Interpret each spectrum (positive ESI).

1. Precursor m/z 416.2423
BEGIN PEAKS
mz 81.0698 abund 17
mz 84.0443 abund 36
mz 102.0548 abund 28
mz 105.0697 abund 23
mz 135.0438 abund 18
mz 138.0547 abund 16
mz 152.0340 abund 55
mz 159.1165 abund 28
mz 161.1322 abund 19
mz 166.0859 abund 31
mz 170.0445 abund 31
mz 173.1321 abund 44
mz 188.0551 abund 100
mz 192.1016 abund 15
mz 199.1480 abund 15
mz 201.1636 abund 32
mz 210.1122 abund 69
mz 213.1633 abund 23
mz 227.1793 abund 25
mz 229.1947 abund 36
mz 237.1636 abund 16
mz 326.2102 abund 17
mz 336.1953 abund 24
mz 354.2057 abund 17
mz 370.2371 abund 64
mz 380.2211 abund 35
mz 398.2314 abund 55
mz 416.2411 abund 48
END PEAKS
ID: Likely formula C24H33NO5 ([M+H]+, ion C24H34NO5+). tR 5.0 min.
Fragment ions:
m/z 81.0698 C6H9+
m/z 84.0443 C4H6NO+
m/z 102.0548 C4H8NO2+
m/z 105.0697 C8H9+
m/z 135.0438 C8H7O2+
m/z 138.0547 C7H8NO2+
m/z 152.0340 C7H6NO3+
m/z 159.1165 C12H15+
m/z 161.1322 C12H17+
m/z 166.0859 C9H12NO2+
m/z 170.0445 C7H8NO4+
m/z 173.1321 C13H17+
m/z 188.0551 C7H10NO5+
m/z 192.1016 C11H14NO2+
m/z 199.1480 C15H19+
m/z 201.1636 C15H21+
m/z 210.1122 C11H16NO3+
m/z 213.1633 C16H21+
m/z 227.1793 C17H23+
m/z 229.1947 C17H25+
m/z 237.1636 C18H21+
m/z 326.2102 C21H28NO2+ (loss of C3H6O3)
m/z 336.1953 C22H26NO2+ (loss of C2H8O3)
m/z 354.2057 C22H28NO3+ (loss of C2H6O2)
m/z 370.2371 C23H32NO3+ (loss of CH2O2)
m/z 380.2211 C24H30NO3+ (loss of 2 H2O)
m/z 398.2314 C24H32NO4+ (loss of H2O)
m/z 416.2411 precursor

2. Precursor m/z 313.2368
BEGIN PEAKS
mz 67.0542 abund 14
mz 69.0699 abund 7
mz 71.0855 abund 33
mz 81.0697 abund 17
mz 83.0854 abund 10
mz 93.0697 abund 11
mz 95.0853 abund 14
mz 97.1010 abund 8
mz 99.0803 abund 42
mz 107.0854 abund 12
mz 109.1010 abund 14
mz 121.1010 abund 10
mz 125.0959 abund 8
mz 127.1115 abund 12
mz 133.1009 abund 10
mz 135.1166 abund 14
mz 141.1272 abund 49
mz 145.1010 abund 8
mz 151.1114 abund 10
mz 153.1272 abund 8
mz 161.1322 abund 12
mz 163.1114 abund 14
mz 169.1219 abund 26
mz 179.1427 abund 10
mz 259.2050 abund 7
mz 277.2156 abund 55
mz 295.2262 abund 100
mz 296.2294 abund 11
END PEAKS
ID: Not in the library, but it fragments like FA 18:2;O offset by +15.9949 = +O. Ion C18H33O4+, neutral C18H32O4. Likely change: an extra oxygen (hydroxylated or oxidized form). The formula is firmer than the structure. tR 5.0 min.
Fragment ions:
m/z 67.0542 C5H7+
m/z 69.0699 C5H9+
m/z 71.0855 C5H11+
m/z 81.0697 C6H9+
m/z 83.0854 C6H11+
m/z 93.0697 C7H9+
m/z 95.0853 C7H11+
m/z 97.1010 C7H13+
m/z 99.0803 C6H11O+
m/z 107.0854 C8H11+
m/z 109.1010 C8H13+
m/z 121.1010 C9H13+
m/z 125.0959 C8H13O+
m/z 127.1115 C8H15O+
m/z 133.1009 C10H13+
m/z 135.1166 C10H15+
m/z 145.1010 C11H13+
m/z 151.1114 C10H15O+
m/z 153.1272 C10H17O+
m/z 161.1322 C12H17+
m/z 163.1114 C11H15O+
m/z 169.1219 C10H17O2+
m/z 179.1427 C12H19O+
m/z 259.2050 C18H27O+ (loss of 3 H2O)
m/z 277.2156 C18H29O2+ (loss of 2 H2O)
m/z 295.2262 C18H31O3+ (loss of H2O)

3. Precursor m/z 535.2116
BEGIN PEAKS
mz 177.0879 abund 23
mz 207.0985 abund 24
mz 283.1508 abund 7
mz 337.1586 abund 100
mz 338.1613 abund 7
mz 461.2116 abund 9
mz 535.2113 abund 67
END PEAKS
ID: No confident match or formula. tR 5.0 min.

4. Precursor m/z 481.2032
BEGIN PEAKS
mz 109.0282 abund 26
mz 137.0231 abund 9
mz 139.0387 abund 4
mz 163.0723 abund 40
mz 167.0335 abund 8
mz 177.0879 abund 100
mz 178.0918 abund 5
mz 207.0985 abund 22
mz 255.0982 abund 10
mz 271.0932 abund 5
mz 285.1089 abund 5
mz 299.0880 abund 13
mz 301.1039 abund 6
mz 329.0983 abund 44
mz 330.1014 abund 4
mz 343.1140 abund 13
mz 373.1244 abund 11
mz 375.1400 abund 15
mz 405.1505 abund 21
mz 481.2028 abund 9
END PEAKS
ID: No confident match or formula. tR 5.1 min.

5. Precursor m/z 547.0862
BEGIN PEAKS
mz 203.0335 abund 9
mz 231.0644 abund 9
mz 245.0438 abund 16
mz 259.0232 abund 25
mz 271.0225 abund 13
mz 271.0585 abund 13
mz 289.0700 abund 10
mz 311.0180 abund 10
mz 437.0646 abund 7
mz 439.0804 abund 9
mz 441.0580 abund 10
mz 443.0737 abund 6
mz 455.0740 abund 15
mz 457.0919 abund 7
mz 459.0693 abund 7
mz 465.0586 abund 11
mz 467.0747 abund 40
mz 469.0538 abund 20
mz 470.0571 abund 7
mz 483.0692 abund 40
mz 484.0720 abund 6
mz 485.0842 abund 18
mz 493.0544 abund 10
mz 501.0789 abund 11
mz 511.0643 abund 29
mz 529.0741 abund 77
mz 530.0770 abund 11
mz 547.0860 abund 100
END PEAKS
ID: Ion formula probably C28H19O12+. tR 5.1 min.
Fragment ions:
m/z 203.0335 C11H7O4+
m/z 231.0644 C13H11O4+
m/z 245.0438 C13H9O5+
m/z 259.0232 C13H7O6+
m/z 439.0804 C26H15O7+
m/z 443.0737 C25H15O8+
m/z 455.0740 C26H15O8+ (loss of C2H4O4)
m/z 457.0919 C26H17O8+ (loss of C2H2O4)
m/z 459.0693 C25H15O9+ (loss of C3H4O3)
m/z 467.0747 C27H15O8+ (loss of CH4O4)
m/z 483.0692 C27H15O9+ (loss of CH2O2 + H2O)
m/z 485.0842 C27H17O9+ (loss of CH2O3)
m/z 501.0789 C27H17O10+ (loss of CH2O2)
m/z 511.0643 C28H15O10+ (loss of 2 H2O)
m/z 529.0741 C28H17O11+ (loss of H2O)
m/z 547.0860 precursor

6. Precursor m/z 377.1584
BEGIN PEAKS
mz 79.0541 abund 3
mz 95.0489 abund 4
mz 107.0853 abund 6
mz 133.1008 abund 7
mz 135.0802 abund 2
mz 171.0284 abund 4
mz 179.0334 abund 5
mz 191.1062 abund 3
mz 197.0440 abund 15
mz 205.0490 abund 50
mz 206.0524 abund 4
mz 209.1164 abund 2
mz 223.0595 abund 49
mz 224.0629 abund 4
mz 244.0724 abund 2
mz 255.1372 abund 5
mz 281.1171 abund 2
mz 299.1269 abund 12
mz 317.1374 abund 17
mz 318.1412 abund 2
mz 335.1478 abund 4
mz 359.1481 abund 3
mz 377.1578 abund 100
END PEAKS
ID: Ion formula C20H25O7+; adduct and structure open. tR 5.1 min.
Fragment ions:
m/z 79.0541 C6H7+
m/z 95.0489 C6H7O+
m/z 107.0853 C8H11+
m/z 133.1008 C10H13+
m/z 135.0802 C9H11O+
m/z 171.0284 C7H7O5+
m/z 179.0334 C9H7O4+
m/z 191.1062 C12H15O2+
m/z 197.0440 C9H9O5+
m/z 205.0490 C11H9O4+
m/z 209.1164 C12H17O3+
m/z 223.0595 C11H11O5+
m/z 255.1372 C17H19O2+
m/z 281.1171 C18H17O3+ (loss of C2H8O4)
m/z 299.1269 C18H19O4+ (loss of C2H6O3)
m/z 317.1374 C18H21O5+ (loss of C2H4O2)
m/z 335.1478 C18H23O6+ (loss of C2H2O)
m/z 359.1481 C20H23O6+ (loss of H2O)
m/z 377.1578 precursor

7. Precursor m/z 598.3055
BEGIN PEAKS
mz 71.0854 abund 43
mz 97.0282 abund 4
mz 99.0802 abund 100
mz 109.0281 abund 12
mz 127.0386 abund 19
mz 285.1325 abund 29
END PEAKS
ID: Likely formula C26H44O14 ([M+NH4]+, ion C26H48NO14+). Likely class: Saccharolipids. tR 5.1 min.
Fragment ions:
m/z 71.0854 C5H11+
m/z 97.0282 C5H5O2+
m/z 99.0802 C6H11O+
m/z 109.0281 C6H5O2+
m/z 127.0386 C6H7O3+
m/z 285.1325 C14H21O6+

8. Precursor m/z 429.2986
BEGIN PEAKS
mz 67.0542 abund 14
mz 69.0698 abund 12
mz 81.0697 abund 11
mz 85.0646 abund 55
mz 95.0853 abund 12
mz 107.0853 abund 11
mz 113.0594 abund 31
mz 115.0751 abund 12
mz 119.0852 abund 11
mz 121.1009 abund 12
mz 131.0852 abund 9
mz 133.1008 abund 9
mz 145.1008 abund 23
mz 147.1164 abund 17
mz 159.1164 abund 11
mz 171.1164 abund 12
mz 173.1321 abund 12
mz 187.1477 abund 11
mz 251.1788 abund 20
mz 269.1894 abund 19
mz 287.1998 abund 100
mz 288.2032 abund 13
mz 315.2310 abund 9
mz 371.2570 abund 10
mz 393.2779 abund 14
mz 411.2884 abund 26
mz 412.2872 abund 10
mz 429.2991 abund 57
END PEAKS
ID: Ion formula C27H41O4+; adduct and structure open. tR 5.1 min.
Fragment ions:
m/z 67.0542 C5H7+
m/z 69.0698 C5H9+
m/z 81.0697 C6H9+
m/z 85.0646 C5H9O+
m/z 95.0853 C7H11+
m/z 107.0853 C8H11+
m/z 113.0594 C6H9O2+
m/z 115.0751 C6H11O2+
m/z 119.0852 C9H11+
m/z 121.1009 C9H13+
m/z 131.0852 C10H11+
m/z 133.1008 C10H13+
m/z 145.1008 C11H13+
m/z 147.1164 C11H15+
m/z 159.1164 C12H15+
m/z 171.1164 C13H15+
m/z 173.1321 C13H17+
m/z 187.1477 C14H19+
m/z 251.1788 C19H23+
m/z 269.1894 C19H25O+
m/z 287.1998 C19H27O2+
m/z 315.2310 C21H31O2+
m/z 371.2570 C24H35O3+ (loss of C3H6O)
m/z 393.2779 C27H37O2+ (loss of 2 H2O)
m/z 411.2884 C27H39O3+ (loss of H2O)
m/z 429.2991 precursor

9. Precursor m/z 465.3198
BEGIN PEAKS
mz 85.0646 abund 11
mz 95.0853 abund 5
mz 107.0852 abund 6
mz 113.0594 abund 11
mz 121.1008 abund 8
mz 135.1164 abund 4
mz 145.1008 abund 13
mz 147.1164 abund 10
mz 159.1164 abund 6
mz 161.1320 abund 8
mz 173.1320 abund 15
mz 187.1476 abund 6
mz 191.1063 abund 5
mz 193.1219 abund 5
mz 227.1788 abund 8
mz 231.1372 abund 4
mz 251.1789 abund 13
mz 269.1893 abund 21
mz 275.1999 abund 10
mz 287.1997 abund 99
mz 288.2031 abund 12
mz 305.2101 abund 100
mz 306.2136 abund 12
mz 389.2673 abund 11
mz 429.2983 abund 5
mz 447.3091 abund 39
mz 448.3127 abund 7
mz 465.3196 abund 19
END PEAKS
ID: Ion formula C27H45O6+; adduct and structure open. Likely class: Steroids and steroid derivatives. tR 5.1 min.
Fragment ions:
m/z 85.0646 C5H9O+
m/z 95.0853 C7H11+
m/z 107.0852 C8H11+
m/z 113.0594 C6H9O2+
m/z 121.1008 C9H13+
m/z 135.1164 C10H15+
m/z 145.1008 C11H13+
m/z 147.1164 C11H15+
m/z 159.1164 C12H15+
m/z 161.1320 C12H17+
m/z 173.1320 C13H17+
m/z 187.1476 C14H19+
m/z 191.1063 C12H15O2+
m/z 193.1219 C12H17O2+
m/z 227.1788 C17H23+
m/z 231.1372 C15H19O2+
m/z 251.1789 C19H23+
m/z 275.1999 C18H27O2+
m/z 287.1997 C19H27O2+
m/z 305.2101 C19H29O3+
m/z 389.2673 C24H37O4+ (loss of C3H8O2)
m/z 429.2983 C27H41O4+ (loss of 2 H2O)
m/z 447.3091 C27H43O5+ (loss of H2O)
m/z 465.3196 precursor

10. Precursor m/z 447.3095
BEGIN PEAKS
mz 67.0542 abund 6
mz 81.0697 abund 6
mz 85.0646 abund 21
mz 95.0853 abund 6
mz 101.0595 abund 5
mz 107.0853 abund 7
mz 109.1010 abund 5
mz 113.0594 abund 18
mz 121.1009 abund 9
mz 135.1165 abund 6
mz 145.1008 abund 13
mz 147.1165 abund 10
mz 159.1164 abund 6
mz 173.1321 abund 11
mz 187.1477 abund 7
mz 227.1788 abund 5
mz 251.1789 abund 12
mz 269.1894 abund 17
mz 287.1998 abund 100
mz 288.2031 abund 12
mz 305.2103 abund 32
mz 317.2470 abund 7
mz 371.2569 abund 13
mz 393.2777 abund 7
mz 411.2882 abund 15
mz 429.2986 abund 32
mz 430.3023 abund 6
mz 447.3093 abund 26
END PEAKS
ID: Ion formula C27H43O5+; adduct and structure open. tR 5.2 min.
Fragment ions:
m/z 67.0542 C5H7+
m/z 81.0697 C6H9+
m/z 85.0646 C5H9O+
m/z 95.0853 C7H11+
m/z 101.0595 C5H9O2+
m/z 107.0853 C8H11+
m/z 109.1010 C8H13+
m/z 113.0594 C6H9O2+
m/z 121.1009 C9H13+
m/z 135.1165 C10H15+
m/z 145.1008 C11H13+
m/z 147.1165 C11H15+
m/z 159.1164 C12H15+
m/z 173.1321 C13H17+
m/z 187.1477 C14H19+
m/z 227.1788 C17H23+
m/z 269.1894 C19H25O+
m/z 287.1998 C19H27O2+
m/z 305.2103 C19H29O3+
m/z 317.2470 C21H33O2+
m/z 371.2569 C24H35O3+ (loss of C3H8O2)
m/z 393.2777 C27H37O2+ (loss of 3 H2O)
m/z 411.2882 C27H39O3+ (loss of 2 H2O)
m/z 429.2986 C27H41O4+ (loss of H2O)
m/z 447.3093 precursor

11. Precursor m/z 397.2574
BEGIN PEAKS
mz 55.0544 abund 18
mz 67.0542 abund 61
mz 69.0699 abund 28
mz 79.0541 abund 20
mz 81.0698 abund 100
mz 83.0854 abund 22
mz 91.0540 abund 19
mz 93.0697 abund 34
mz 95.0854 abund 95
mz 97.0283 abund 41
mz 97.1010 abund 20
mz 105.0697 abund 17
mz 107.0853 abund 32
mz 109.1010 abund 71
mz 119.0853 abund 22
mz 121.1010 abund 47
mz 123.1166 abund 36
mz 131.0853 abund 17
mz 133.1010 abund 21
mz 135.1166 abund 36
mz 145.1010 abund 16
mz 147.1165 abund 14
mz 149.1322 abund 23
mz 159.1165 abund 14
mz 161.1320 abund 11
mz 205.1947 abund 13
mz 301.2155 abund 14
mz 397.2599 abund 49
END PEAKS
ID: Ion formula C22H37O6+; adduct and structure open. tR 5.2 min.
Fragment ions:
m/z 55.0544 C4H7+
m/z 67.0542 C5H7+
m/z 69.0699 C5H9+
m/z 79.0541 C6H7+
m/z 81.0698 C6H9+
m/z 83.0854 C6H11+
m/z 91.0540 C7H7+
m/z 93.0697 C7H9+
m/z 95.0854 C7H11+
m/z 97.0283 C5H5O2+
m/z 97.1010 C7H13+
m/z 105.0697 C8H9+
m/z 107.0853 C8H11+
m/z 109.1010 C8H13+
m/z 119.0853 C9H11+
m/z 121.1010 C9H13+
m/z 123.1166 C9H15+
m/z 131.0853 C10H11+
m/z 133.1010 C10H13+
m/z 135.1166 C10H15+
m/z 145.1010 C11H13+
m/z 147.1165 C11H15+
m/z 149.1322 C11H17+
m/z 159.1165 C12H15+
m/z 161.1320 C12H17+
m/z 205.1947 C15H25+
m/z 301.2155 C20H29O2+ (loss of C2H8O4)
m/z 397.2599 precursor

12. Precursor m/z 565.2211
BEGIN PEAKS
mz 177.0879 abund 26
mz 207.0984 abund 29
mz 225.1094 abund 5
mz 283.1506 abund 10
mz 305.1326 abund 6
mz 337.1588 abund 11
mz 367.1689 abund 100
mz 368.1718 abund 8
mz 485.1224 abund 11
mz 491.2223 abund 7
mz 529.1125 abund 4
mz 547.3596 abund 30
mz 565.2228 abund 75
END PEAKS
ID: Not annotated. tR 5.2 min.

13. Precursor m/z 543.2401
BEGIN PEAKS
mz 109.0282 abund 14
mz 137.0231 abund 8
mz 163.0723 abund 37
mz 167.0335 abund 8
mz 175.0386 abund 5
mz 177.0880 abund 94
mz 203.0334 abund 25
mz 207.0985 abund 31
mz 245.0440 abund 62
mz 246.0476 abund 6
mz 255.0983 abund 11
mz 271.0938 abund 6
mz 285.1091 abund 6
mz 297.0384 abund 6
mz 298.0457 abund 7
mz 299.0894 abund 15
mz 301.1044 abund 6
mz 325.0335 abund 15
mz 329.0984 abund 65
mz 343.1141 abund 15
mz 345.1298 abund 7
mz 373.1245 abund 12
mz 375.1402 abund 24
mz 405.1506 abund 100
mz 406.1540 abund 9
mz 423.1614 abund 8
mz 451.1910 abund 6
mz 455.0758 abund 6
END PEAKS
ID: No annotation. tR 5.2 min.

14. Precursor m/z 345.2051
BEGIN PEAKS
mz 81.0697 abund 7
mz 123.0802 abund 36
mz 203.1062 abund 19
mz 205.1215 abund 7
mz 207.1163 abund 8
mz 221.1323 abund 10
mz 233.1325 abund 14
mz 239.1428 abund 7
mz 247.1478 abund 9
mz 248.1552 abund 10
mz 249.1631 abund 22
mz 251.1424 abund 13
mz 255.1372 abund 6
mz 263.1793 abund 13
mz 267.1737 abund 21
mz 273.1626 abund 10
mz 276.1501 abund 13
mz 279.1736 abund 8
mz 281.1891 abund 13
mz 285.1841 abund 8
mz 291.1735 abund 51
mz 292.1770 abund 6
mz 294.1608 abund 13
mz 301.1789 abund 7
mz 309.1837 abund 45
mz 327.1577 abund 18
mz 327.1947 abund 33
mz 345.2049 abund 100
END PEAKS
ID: Ion formula C21H29O4+; adduct and structure open. Likely class: Steroids and steroid derivatives. tR 5.2 min.
Fragment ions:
m/z 81.0697 C6H9+
m/z 123.0802 C8H11O+
m/z 203.1062 C13H15O2+
m/z 205.1215 C13H17O2+
m/z 233.1325 C18H17+
m/z 239.1428 C17H19O+
m/z 247.1478 C19H19+ (loss of C2H10O4)
m/z 248.1552 C19H20+•
m/z 249.1631 C19H21+ (loss of C2H8O4)
m/z 251.1424 C18H19O+ (loss of C3H10O3)
m/z 255.1372 C17H19O2+ (loss of C4H10O2)
m/z 263.1793 C20H23+ (loss of CH6O4)
m/z 267.1737 C19H23O+ (loss of C2H6O3)
m/z 273.1626 C21H21+ (loss of H8O4)
m/z 276.1501 C20H20O+•
m/z 279.1736 C20H23O+ (loss of CH6O3)
m/z 281.1891 C20H25O+ (loss of CH2O2 + H2O)
m/z 285.1841 C19H25O2+ (loss of C2H4O2)
m/z 291.1735 C21H23O+ (loss of 3 H2O)
m/z 294.1608 C20H22O2+•
m/z 301.1789 C19H25O3+ (loss of C2H4O)
m/z 309.1837 C21H25O2+ (loss of 2 H2O)
m/z 327.1947 C21H27O3+ (loss of H2O)
m/z 345.2049 precursor

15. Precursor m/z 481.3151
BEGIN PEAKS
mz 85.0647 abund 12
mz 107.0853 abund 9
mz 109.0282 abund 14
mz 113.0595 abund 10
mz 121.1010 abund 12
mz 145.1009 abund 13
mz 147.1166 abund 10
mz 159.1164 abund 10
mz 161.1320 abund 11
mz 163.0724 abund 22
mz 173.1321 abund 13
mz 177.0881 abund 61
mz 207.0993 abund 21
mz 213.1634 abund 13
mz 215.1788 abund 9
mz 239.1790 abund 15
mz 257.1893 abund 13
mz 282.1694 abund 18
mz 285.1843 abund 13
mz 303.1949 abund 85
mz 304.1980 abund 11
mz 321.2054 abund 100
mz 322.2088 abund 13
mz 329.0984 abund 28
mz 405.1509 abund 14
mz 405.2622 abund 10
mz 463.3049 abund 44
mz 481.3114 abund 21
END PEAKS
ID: Likely formula C27H44O7 ([M+H]+, ion C27H45O7+). Likely class: Steroids and steroid derivatives. tR 5.2 min.
Fragment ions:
m/z 85.0647 C5H9O+
m/z 107.0853 C8H11+
m/z 109.0282 C6H5O2+
m/z 113.0595 C6H9O2+
m/z 121.1010 C9H13+
m/z 145.1009 C11H13+
m/z 147.1166 C11H15+
m/z 159.1164 C12H15+
m/z 161.1320 C12H17+
m/z 173.1321 C13H17+
m/z 213.1634 C16H21+
m/z 215.1788 C16H23+
m/z 239.1790 C18H23+
m/z 257.1893 C18H25O+
m/z 303.1949 C19H27O3+
m/z 321.2054 C19H29O4+
m/z 405.2622 C24H37O5+ (loss of C3H8O2)
m/z 463.3049 C27H43O6+ (loss of H2O)
m/z 481.3114 precursor

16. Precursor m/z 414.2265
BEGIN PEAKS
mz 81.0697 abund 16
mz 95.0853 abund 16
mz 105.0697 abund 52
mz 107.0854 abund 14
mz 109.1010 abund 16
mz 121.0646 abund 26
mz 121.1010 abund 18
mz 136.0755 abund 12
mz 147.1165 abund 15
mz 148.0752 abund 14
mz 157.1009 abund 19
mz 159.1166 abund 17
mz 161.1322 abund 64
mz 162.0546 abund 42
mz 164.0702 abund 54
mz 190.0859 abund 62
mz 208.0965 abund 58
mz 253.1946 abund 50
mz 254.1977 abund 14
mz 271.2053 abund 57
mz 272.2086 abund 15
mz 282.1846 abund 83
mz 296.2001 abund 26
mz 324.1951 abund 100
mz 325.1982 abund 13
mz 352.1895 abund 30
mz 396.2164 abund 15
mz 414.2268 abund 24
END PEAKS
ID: Ion formula C24H32NO5+; adduct and structure open. tR 5.2 min.
Fragment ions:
m/z 81.0697 C6H9+
m/z 95.0853 C7H11+
m/z 105.0697 C8H9+
m/z 107.0854 C8H11+
m/z 109.1010 C8H13+
m/z 121.0646 C8H9O+
m/z 121.1010 C9H13+
m/z 136.0755 C8H10NO+
m/z 147.1165 C11H15+
m/z 148.0752 C9H10NO+
m/z 157.1009 C12H13+
m/z 159.1166 C12H15+
m/z 161.1322 C12H17+
m/z 162.0546 C9H8NO2+
m/z 164.0702 C9H10NO2+
m/z 190.0859 C11H12NO2+
m/z 208.0965 C11H14NO3+
m/z 253.1946 C19H25+
m/z 271.2053 C19H27O+
m/z 282.1846 C19H24NO+
m/z 296.2001 C20H26NO+
m/z 324.1951 C21H26NO2+ (loss of C3H6O3)
m/z 352.1895 C22H26NO3+ (loss of C2H6O2)
m/z 396.2164 C24H30NO4+ (loss of H2O)
m/z 414.2268 precursor

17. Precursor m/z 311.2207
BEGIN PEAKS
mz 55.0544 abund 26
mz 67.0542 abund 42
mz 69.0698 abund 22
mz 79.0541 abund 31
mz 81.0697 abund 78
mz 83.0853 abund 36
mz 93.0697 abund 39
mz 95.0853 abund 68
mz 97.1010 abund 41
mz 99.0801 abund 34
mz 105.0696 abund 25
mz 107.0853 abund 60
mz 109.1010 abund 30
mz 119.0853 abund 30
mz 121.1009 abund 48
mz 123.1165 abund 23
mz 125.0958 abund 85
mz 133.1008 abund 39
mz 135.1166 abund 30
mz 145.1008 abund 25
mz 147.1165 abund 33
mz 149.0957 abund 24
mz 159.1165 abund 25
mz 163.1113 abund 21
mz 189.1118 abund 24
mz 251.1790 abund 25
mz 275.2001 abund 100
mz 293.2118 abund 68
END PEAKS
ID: Ion formula C18H31O4+; adduct and structure open. Likely class: Fatty Acyls. tR 5.2 min.
Fragment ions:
m/z 55.0544 C4H7+
m/z 67.0542 C5H7+
m/z 69.0698 C5H9+
m/z 79.0541 C6H7+
m/z 81.0697 C6H9+
m/z 83.0853 C6H11+
m/z 93.0697 C7H9+
m/z 95.0853 C7H11+
m/z 97.1010 C7H13+
m/z 99.0801 C6H11O+
m/z 105.0696 C8H9+
m/z 107.0853 C8H11+
m/z 109.1010 C8H13+
m/z 119.0853 C9H11+
m/z 121.1009 C9H13+
m/z 123.1165 C9H15+
m/z 125.0958 C8H13O+
m/z 133.1008 C10H13+
m/z 135.1166 C10H15+
m/z 145.1008 C11H13+
m/z 147.1165 C11H15+
m/z 149.0957 C10H13O+
m/z 159.1165 C12H15+
m/z 163.1113 C11H15O+
m/z 189.1118 C9H17O4+
m/z 275.2001 C18H27O2+ (loss of 2 H2O)

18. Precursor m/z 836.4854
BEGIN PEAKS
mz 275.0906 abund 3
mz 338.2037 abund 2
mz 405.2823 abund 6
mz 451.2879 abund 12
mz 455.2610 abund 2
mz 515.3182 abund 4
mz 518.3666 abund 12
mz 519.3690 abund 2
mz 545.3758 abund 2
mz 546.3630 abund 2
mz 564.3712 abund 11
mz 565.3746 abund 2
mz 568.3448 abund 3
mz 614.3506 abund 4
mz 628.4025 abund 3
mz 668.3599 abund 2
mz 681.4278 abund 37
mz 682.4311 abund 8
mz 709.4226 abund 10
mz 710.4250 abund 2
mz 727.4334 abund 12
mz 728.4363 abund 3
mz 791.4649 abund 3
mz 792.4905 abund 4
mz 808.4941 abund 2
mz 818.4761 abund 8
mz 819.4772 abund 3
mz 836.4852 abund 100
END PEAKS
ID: No annotation. tR 5.2 min.

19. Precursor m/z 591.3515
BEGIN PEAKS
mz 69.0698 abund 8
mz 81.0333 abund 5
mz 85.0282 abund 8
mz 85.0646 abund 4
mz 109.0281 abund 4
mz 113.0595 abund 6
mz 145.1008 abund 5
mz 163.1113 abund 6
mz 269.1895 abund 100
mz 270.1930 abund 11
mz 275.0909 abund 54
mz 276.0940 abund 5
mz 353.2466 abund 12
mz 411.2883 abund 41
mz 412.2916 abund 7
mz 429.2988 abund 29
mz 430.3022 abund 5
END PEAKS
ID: Likely formula C33H50O9 ([M+H]+, ion C33H51O9+). tR 5.3 min.
Fragment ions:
m/z 69.0698 C5H9+
m/z 81.0333 C5H5O+
m/z 85.0282 C4H5O2+
m/z 85.0646 C5H9O+
m/z 109.0281 C6H5O2+
m/z 113.0595 C6H9O2+
m/z 145.1008 C11H13+
m/z 163.1113 C11H15O+
m/z 269.1895 C19H25O+
m/z 275.0909 C15H15O5+
m/z 353.2466 C24H33O2+
m/z 411.2883 C27H39O3+
m/z 429.2988 C27H41O4+

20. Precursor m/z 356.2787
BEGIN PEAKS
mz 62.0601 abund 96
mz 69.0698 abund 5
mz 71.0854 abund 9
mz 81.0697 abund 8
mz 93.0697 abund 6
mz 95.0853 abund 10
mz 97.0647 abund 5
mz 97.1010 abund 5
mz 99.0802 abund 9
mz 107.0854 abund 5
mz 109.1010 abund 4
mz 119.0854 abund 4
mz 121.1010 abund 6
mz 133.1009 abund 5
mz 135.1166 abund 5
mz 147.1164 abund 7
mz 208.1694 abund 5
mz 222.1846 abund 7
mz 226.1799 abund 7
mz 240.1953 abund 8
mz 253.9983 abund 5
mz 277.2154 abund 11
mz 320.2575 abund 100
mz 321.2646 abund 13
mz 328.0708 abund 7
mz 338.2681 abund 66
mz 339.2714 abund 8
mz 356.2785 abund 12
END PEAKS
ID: Ion formula C20H38NO4+; adduct and structure open. Likely class: Organonitrogen compounds. tR 5.3 min.
Fragment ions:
m/z 62.0601 C2H8NO+
m/z 69.0698 C5H9+
m/z 71.0854 C5H11+
m/z 81.0697 C6H9+
m/z 93.0697 C7H9+
m/z 95.0853 C7H11+
m/z 97.0647 C6H9O+
m/z 97.1010 C7H13+
m/z 99.0802 C6H11O+
m/z 107.0854 C8H11+
m/z 109.1010 C8H13+
m/z 119.0854 C9H11+
m/z 121.1010 C9H13+
m/z 133.1009 C10H13+
m/z 135.1166 C10H15+
m/z 147.1164 C11H15+
m/z 208.1694 C13H22NO+
m/z 222.1846 C14H24NO+
m/z 226.1799 C13H24NO2+
m/z 240.1953 C14H26NO2+
m/z 277.2154 C18H29O2+ (loss of C2H9NO2)
m/z 320.2575 C20H34NO2+ (loss of 2 H2O)
m/z 321.2646 C20H35NO2+•
m/z 338.2681 C20H36NO3+ (loss of H2O)
m/z 356.2785 precursor

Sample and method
Organism: Alternaria
Instrument: Q Exactive
Sample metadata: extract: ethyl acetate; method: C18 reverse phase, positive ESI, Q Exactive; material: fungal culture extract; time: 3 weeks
Study: Chemical and Genetic Fungal Diversity
Tags: LCMS, ALTERNARIA
